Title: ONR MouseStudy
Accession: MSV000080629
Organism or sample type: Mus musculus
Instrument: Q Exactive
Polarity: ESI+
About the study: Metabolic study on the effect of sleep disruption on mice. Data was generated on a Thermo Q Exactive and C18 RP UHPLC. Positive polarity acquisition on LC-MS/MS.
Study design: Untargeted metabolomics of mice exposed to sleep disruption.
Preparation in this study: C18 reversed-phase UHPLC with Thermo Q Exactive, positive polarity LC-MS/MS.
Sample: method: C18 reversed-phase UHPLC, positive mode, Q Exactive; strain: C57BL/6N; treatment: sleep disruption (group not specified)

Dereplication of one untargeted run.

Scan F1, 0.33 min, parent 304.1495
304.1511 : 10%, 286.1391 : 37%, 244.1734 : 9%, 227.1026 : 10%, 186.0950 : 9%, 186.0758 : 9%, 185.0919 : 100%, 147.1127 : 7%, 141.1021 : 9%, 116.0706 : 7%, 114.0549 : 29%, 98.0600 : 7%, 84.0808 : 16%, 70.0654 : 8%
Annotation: Likely formula C12H21N3O6 ([M+H]+, ion C12H22N3O6+). Confidence 0.98.
Possible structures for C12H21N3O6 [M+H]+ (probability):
- Nicotianamine, NC(CCNC(CCN1CCC1C(=O)O)C(=O)O)C(=O)O, p=48%
- other, p=52%
Fragment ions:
- m/z 304.1511 C12H22N3O6+ (precursor)
- m/z 286.1391 C12H20N3O5+ (H2O lost)
- m/z 227.1026 C10H15N2O4+ (C2H7NO2 lost)
- m/z 186.0758 C8H12NO4+ (C4H10N2O2 lost)
- m/z 185.0919 C8H13N2O3+ (C4H9NO3 lost)
- m/z 147.1127 C6H15N2O2+ (C6H7NO4 lost)
- m/z 141.1021 C7H13N2O+ (C5H9NO5 lost)
- m/z 116.0706 C5H10NO2+ (C7H12N2O4 lost)
- m/z 114.0549 C5H8NO2+ (C7H14N2O4 lost)
- m/z 98.0600 C5H8NO+
- m/z 84.0808 C5H10N+
- m/z 70.0654 C4H8N+

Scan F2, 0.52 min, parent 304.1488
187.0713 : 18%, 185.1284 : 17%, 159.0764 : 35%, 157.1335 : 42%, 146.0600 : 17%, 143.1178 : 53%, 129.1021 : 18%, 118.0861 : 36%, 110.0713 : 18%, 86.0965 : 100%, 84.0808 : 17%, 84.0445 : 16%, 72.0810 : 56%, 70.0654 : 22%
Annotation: Likely formula C12H21N3O6 ([M+H]+, ion C12H22N3O6+). Confidence 0.97.
Fragment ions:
- m/z 187.0713 C7H11N2O4+ (C5H11NO2 lost)
- m/z 185.1284 C9H17N2O2+ (C3H5NO4 lost)
- m/z 159.0764 C6H11N2O3+ (C6H11NO3 lost)
- m/z 157.1335 C8H17N2O+ (C4H5NO5 lost)
- m/z 146.0600 C9H8NO+ (C3H14N2O5 lost)
- m/z 143.1178 C7H15N2O+ (C5H7NO5 lost)
- m/z 129.1021 C6H13N2O+ (C6H9NO5 lost)
- m/z 118.0861 C5H12NO2+ (C7H10N2O4 lost)
- m/z 110.0713 C5H8N3+ (C7H14O6 lost)
- m/z 86.0965 C5H12N+
- m/z 84.0808 C5H10N+
- m/z 84.0445 C4H6NO+
- m/z 72.0810 C4H10N+
- m/z 70.0654 C4H8N+

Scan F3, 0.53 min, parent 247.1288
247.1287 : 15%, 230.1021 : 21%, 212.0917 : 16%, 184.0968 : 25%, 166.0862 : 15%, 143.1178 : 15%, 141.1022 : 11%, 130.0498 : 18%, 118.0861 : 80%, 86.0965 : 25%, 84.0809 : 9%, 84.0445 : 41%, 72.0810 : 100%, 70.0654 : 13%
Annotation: Likely formula C10H18N2O5 ([M+H]+, ion C10H19N2O5+). Likely class: Carboxylic acids and derivatives. Confidence 0.96.
Possible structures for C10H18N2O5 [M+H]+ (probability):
- gamma-glutamylvaline, CC(C)C(NC(=O)CCC(N)C(=O)O)C(=O)O, p=34%
- 2-amino-5-[[(1S)-1-carboxybutyl]amino]-5-oxopentanoic acid, CCCC(NC(=O)CCC(N)C(=O)O)C(=O)O, p=10%
- H-glu-val-oh, CC(C)C(NC(=O)C(N)CCC(=O)O)C(=O)O, p=3%
- other, p=53%
Fragment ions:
- m/z 247.1287 C10H19N2O5+ (precursor)
- m/z 230.1021 C10H16NO5+ (NH3 lost)
- m/z 212.0917 C10H14NO4+ (H2O + NH3 lost)
- m/z 184.0968 C9H14NO3+ (CH5NO2 lost)
- m/z 166.0862 C9H12NO2+ (CH7NO3 lost)
- m/z 143.1178 C7H15N2O+ (C3H4O4 lost)
- m/z 141.1022 C7H13N2O+ (C3H6O4 lost)
- m/z 130.0498 C5H8NO3+ (C5H11NO2 lost)
- m/z 118.0861 C5H12NO2+ (C5H7NO3 lost)
- m/z 86.0965 C5H12N+ (C5H7NO5 lost)
- m/z 84.0809 C5H10N+ (C5H9NO5 lost)
- m/z 84.0445 C4H6NO+ (C6H13NO4 lost)
- m/z 72.0810 C4H10N+ (C6H9NO5 lost)
- m/z 70.0654 C4H8N+ (C6H11NO5 lost)
